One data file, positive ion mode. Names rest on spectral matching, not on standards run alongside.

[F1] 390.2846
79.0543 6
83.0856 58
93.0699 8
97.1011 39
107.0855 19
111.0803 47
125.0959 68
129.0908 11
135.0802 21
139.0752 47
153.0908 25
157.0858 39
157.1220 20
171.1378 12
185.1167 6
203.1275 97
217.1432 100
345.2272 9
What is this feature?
C20H40NO6+; most likely C20H36O6 as [M+NH4]+. No structure assigned. RT = 6.6 min.
Peaks:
- 79.0543: C6H7+
- 83.0856: C6H11+
- 93.0699: C7H9+
- 97.1011: C7H13+
- 107.0855: C8H11+
- 111.0803: C7H11O+
- 129.0908: C7H13O2+
- 139.0752: C8H11O2+
- 153.0908: C9H13O2+
- 157.0858: C8H13O3+
- 157.1220: C9H17O2+
- 171.1378: C10H19O2+
- 185.1167: C10H17O3+
- 203.1275: C10H19O4+ (C10H21NO2 lost)
- 217.1432: C11H21O4+ (C9H19NO2 lost)
- 345.2272: C18H33O6+ (C2H7N lost)

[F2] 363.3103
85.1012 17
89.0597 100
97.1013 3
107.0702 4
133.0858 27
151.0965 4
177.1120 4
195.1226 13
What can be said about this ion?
Composition C20H43O5+; not identified further. RT = 6.6 min.
Peaks:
- 85.1012: C6H13+
- 151.0965: C6H15O4+
- 195.1226: C8H19O5+ (C12H24 lost)

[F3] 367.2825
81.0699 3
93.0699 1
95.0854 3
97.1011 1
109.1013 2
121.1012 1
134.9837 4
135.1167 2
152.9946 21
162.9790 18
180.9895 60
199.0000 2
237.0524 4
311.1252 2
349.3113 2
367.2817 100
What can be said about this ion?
Unassigned. RT = 6.7 min

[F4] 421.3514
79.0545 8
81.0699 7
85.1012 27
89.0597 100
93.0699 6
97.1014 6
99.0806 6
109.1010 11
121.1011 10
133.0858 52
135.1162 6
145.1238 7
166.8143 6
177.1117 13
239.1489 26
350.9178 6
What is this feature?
C23H49O6+; most likely C23H48O6 as [M+H]+. No structure assigned. Likely class: Organooxygen compounds. RT = 6.8 min.
Peaks:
- 79.0545: C6H7+
- 81.0699: C6H9+
- 85.1012: C6H13+
- 93.0699: C7H9+
- 97.1014: C7H13+
- 99.0806: C6H11O+
- 109.1010: C8H13+
- 135.1162: C10H15+
- 239.1489: C10H23O6+ (C13H26 lost)
Candidates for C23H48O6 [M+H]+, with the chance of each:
- 2-[2-[2-[2-(2-tridecoxyethoxy)ethoxy]ethoxy]ethoxy]ethanol, CCCCCCCCCCCCCOCCOCCOCCOCCOCCO, p=30%
- CCCCCCC(C)CCCCCOCCOCCOCCOCCOCCO (in silico), p=3%
- something else, p=67%

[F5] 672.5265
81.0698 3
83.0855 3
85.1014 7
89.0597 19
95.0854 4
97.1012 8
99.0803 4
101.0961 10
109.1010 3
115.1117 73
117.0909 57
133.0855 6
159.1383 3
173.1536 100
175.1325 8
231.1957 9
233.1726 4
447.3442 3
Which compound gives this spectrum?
C34H74NO11+; most likely C34H70O11 as [M+NH4]+. No structure assigned. RT = 6.8 min.
Peaks:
- 85.1014: C6H13+
- 89.0597: C4H9O2+
- 95.0854: C7H11+
- 97.1012: C7H13+
- 101.0961: C6H13O+
- 115.1117: C7H15O+
- 117.0909: C6H13O2+
- 133.0855: C6H13O3+
- 173.1536: C10H21O2+
- 175.1325: C9H19O3+
- 231.1957: C13H27O3+
Candidates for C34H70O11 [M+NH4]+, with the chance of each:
- CCCCOC(C)COC(C)COC(C)COC(C)COC(C)COC(C)COC(C)COC(C)COC(C)COC(C)CO, p=15%
- CCCCOCC(C)OCC(C)OCC(C)OCC(C)OCC(C)OCC(C)OCC(C)OCC(C)OCC(C)OCC(C)O (in silico), p=12%
- something else, p=73%

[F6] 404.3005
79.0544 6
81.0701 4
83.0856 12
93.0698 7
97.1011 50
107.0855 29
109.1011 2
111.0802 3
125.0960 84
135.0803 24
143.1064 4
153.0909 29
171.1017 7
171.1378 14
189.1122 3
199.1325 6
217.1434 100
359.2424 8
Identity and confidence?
C21H42NO6+; most likely C21H38O6 as [M+NH4]+. No structure assigned. RT = 6.8 min.
Peaks:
- 79.0544: C6H7+
- 83.0856: C6H11+
- 93.0698: C7H9+
- 97.1011: C7H13+
- 107.0855: C8H11+
- 143.1064: C8H15O2+
- 153.0909: C9H13O2+
- 171.1017: C9H15O3+
- 171.1378: C10H19O2+
- 199.1325: C11H19O3+
- 217.1434: C11H21O4+ (C10H21NO2 lost)
- 359.2424: C19H35O6+ (C2H7N lost)
Candidates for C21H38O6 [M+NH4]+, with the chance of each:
- CCOC(=O)CCCCCCCOC(=O)CCCCCCCC(=O)OCC (in silico), p=12%
- CCOC(=O)CCCCCCCC(=O)OCCCCCCCCCC(=O)O (in silico), p=7%
- something else, p=81%

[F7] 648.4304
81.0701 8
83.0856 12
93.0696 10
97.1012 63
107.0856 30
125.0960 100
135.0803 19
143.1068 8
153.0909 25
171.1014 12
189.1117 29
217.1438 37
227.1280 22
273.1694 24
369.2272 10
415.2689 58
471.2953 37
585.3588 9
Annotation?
C33H62NO11+; most likely C33H58O11 as [M+NH4]+. No structure assigned. RT = 6.8 min.
Peaks:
- 81.0701: C6H9+
- 83.0856: C6H11+
- 93.0696: C7H9+
- 97.1012: C7H13+
- 107.0856: C8H11+
- 143.1068: C8H15O2+
- 153.0909: C9H13O2+
- 171.1014: C9H15O3+
- 189.1117: C9H17O4+
- 217.1438: C11H21O4+
- 227.1280: C12H19O4+
- 273.1694: C14H25O5+
- 369.2272: C20H33O6+
- 415.2689: C22H39O7+
- 471.2953: C25H43O8+ (C8H19NO3 lost)

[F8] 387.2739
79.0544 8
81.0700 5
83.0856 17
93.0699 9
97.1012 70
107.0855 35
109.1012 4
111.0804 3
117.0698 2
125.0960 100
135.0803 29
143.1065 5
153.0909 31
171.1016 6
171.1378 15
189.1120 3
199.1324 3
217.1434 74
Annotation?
C21H39O6+; most likely C21H38O6 as [M+H]+. No structure assigned. RT = 6.9 min.
Peaks:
- 79.0544: C6H7+
- 81.0700: C6H9+
- 83.0856: C6H11+
- 93.0699: C7H9+
- 97.1012: C7H13+
- 107.0855: C8H11+
- 109.1012: C8H13+
- 143.1065: C8H15O2+
- 153.0909: C9H13O2+
- 171.1016: C9H15O3+
- 171.1378: C10H19O2+
- 217.1434: C11H21O4+ (C10H18O2 lost)
Candidates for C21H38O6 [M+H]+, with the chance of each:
- CCOC(=O)CCCCCCCOC(=O)CCCCCCCC(=O)OCC (in silico), p=15%
- something else, p=85%

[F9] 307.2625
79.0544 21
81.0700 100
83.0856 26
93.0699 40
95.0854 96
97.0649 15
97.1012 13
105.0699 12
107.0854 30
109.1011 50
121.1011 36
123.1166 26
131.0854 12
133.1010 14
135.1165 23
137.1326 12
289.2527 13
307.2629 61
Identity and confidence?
Composition C20H35O2+; not identified further. Likely class: Fatty Acyls. RT = 6.9 min.
Peaks:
- 79.0544: C6H7+
- 81.0700: C6H9+
- 83.0856: C6H11+
- 93.0699: C7H9+
- 95.0854: C7H11+
- 97.0649: C6H9O+
- 97.1012: C7H13+
- 105.0699: C8H9+
- 107.0854: C8H11+
- 109.1011: C8H13+ (C12H22O2 lost)
- 123.1166: C9H15+ (C11H20O2 lost)
- 131.0854: C10H11+ (C10H24O2 lost)
- 133.1010: C10H13+ (C10H22O2 lost)
- 135.1165: C10H15+ (C10H20O2 lost)
- 137.1326: C10H17+ (C10H18O2 lost)
- 289.2527: C20H33O+ (H2O lost)
- 307.2629: C20H35O2+ (precursor)

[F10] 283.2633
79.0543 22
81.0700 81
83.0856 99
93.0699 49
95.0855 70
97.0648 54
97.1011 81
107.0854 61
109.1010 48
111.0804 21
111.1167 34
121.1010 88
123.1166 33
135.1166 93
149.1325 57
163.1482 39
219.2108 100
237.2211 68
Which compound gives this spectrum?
[M+H]+ of C18H34O2. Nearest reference: FA 18:1; the fit is partial. RT = 6.9 min.
Peaks:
- 79.0543: C6H7+
- 81.0700: C6H9+
- 83.0856: C6H11+
- 93.0699: C7H9+ (C11H26O2 lost)
- 95.0855: C7H11+ (C11H24O2 lost)
- 97.0648: C6H9O+ (C12H26O lost)
- 97.1011: C7H13+ (C11H22O2 lost)
- 107.0854: C8H11+ (C10H24O2 lost)
- 109.1010: C8H13+ (C10H22O2 lost)
- 111.0804: C7H11O+ (C11H24O lost)
- 111.1167: C8H15+ (C10H20O2 lost)
- 123.1166: C9H15+ (C9H20O2 lost)
- 135.1166: C10H15+ (C8H20O2 lost)
- 149.1325: C11H17+ (C7H18O2 lost)
- 219.2108: C16H27+ (C2H8O2 lost)

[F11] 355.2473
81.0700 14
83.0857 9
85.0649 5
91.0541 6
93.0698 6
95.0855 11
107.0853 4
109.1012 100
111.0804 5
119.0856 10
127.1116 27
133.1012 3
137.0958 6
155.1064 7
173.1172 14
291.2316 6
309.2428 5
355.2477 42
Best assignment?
Composition C20H35O5+; not identified further. RT = 6.9 min.
Peaks:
- 81.0700: C6H9+
- 83.0857: C6H11+
- 85.0649: C5H9O+
- 91.0541: C7H7+
- 93.0698: C7H9+
- 95.0855: C7H11+
- 109.1012: C8H13+
- 111.0804: C7H11O+
- 119.0856: C9H11+
- 127.1116: C8H15O+
- 137.0958: C9H13O+
- 155.1064: C9H15O2+
- 173.1172: C9H17O3+ (C11H18O2 lost)
- 291.2316: C19H31O2+ (CH2O2 + H2O lost)
- 309.2428: C19H33O3+ (CH2O2 lost)
- 355.2477: C20H35O5+ (precursor)

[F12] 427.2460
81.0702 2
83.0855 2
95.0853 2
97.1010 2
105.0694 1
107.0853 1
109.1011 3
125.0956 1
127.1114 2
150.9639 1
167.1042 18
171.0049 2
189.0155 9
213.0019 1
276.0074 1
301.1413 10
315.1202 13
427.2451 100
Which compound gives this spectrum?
C24H36NaO5+; most likely C24H36O5 as [M+Na]+. No structure assigned. RT = 7.1 min.
Peaks:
- 81.0702: C6H9+
- 83.0855: C6H11+
- 95.0853: C7H11+
- 97.1010: C7H13+
- 107.0853: C8H11+
- 109.1011: C8H13+
- 127.1114: C8H15O+
- 167.1042: C8H16NaO2+
- 189.0155: C8H6NaO4+
- 301.1413: C16H22NaO4+ (C8H14O lost)
- 315.1202: C16H20NaO5+ (C8H16 lost)
- 427.2451: C24H36NaO5+ (precursor)
Candidates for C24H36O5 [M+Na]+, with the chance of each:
- CCCCC(CC)COC(=O)c1ccccc1C(=O)OCC(CC)CCC(C)=O (in silico), p=8%
- 2-O-octanoyl 1-O-octyl benzene-1,2-dicarboxylate, CCCCCCCCOC(=O)c1ccccc1C(=O)OC(=O)CCCCCCC, p=5%
- something else, p=87%

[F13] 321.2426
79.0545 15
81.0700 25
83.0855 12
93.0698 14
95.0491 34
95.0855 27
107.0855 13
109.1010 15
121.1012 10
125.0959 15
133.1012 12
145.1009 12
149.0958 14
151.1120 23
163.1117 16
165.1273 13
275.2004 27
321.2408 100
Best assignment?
Ion formula probably C20H33O3+. RT = 7.1 min.
Peaks:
- 79.0545: C6H7+
- 81.0700: C6H9+
- 83.0855: C6H11+
- 93.0698: C7H9+
- 95.0491: C6H7O+
- 95.0855: C7H11+
- 107.0855: C8H11+
- 109.1010: C8H13+
- 133.1012: C10H13+ (C10H20O3 lost)
- 145.1009: C11H13+ (C9H20O3 lost)
- 149.0958: C10H13O+ (C10H20O2 lost)
- 151.1120: C10H15O+ (C10H18O2 lost)
- 163.1117: C11H15O+ (C9H18O2 lost)
- 165.1273: C11H17O+ (C9H16O2 lost)
- 275.2004: C18H27O2+ (C2H6O lost)
- 321.2408: C20H33O3+ (precursor)

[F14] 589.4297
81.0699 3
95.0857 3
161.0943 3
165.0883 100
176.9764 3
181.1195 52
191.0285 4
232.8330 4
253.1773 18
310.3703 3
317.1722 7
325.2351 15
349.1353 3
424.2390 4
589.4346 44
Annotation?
Unknown. RT = 7.2 min

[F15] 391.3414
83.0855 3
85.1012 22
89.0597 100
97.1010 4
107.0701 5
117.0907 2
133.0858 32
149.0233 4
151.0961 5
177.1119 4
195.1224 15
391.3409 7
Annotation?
Composition C22H47O5+; not identified further. RT = 7.3 min.
Peaks:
- 85.1012: C6H13+
- 107.0701: C4H11O3+
- 151.0961: C6H15O4+
- 195.1224: C8H19O5+ (C14H28 lost)
- 391.3409: C22H47O5+ (precursor)

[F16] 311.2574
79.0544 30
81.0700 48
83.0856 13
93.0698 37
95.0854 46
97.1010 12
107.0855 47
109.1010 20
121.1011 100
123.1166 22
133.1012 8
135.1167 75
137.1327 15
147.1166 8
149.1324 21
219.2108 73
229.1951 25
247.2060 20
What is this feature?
Composition C19H35O3+; not identified further. RT = 7.3 min.
Peaks:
- 79.0544: C6H7+
- 81.0700: C6H9+
- 83.0856: C6H11+
- 93.0698: C7H9+
- 95.0854: C7H11+
- 97.1010: C7H13+
- 107.0855: C8H11+
- 109.1010: C8H13+
- 123.1166: C9H15+ (C10H20O3 lost)
- 133.1012: C10H13+ (C9H22O3 lost)
- 135.1167: C10H15+ (C9H20O3 lost)
- 137.1327: C10H17+ (C9H18O3 lost)
- 147.1166: C11H15+ (C8H20O3 lost)
- 149.1324: C11H17+ (C8H18O3 lost)
- 219.2108: C16H27+ (C3H8O3 lost)
- 229.1951: C17H25+ (C2H10O3 lost)
- 247.2060: C17H27O+ (C2H8O2 lost)

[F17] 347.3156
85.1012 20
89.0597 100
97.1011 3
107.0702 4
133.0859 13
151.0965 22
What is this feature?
Composition C20H43O4+; not identified further. RT = 7.3 min.
Peaks:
- 85.1012: C6H13+
- 151.0965: C6H15O4+ (C14H28 lost)

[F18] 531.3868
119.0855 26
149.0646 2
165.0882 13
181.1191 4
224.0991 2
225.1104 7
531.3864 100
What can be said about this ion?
Not annotated. RT = 7.3 min

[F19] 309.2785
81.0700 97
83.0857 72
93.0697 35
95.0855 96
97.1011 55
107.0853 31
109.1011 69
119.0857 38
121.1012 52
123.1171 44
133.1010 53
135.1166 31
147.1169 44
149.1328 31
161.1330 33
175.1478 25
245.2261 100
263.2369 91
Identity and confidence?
FA 18:2 ethyl ester, C20H36O2, [M+H]+ (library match). Double-bond position and branching are not determined. RT = 7.4 min.
Peaks:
- 81.0700: C6H9+
- 83.0857: C6H11+
- 93.0697: C7H9+
- 95.0855: C7H11+
- 97.1011: C7H13+
- 107.0853: C8H11+
- 109.1011: C8H13+
- 119.0857: C9H11+ (C11H26O2 lost)
- 123.1171: C9H15+ (C11H22O2 lost)
- 133.1010: C10H13+ (C10H24O2 lost)
- 135.1166: C10H15+ (C10H22O2 lost)
- 147.1169: C11H15+ (C9H22O2 lost)
- 149.1328: C11H17+ (C9H20O2 lost)
- 161.1330: C12H17+ (C8H20O2 lost)
- 245.2261: C18H29+ (C2H8O2 lost)
- 263.2369: C18H31O+ (C2H6O lost)

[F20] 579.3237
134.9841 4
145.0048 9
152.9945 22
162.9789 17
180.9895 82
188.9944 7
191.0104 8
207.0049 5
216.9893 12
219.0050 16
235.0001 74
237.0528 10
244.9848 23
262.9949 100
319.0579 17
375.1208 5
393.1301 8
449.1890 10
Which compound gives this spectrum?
No confident match or formula. RT = 7.4 min

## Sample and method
Source given for the study: Homo sapiens
Acquired on: Q Exactive
Study design: Surface swabs from homes were collected with ethanol-moistened swabs and extracted with ethanol to characterise the chemistry of the indoor human habitat. Runs are swab samples from surfaces plus solvent blanks.
Run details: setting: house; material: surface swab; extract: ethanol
Project: Homechem LCMS data
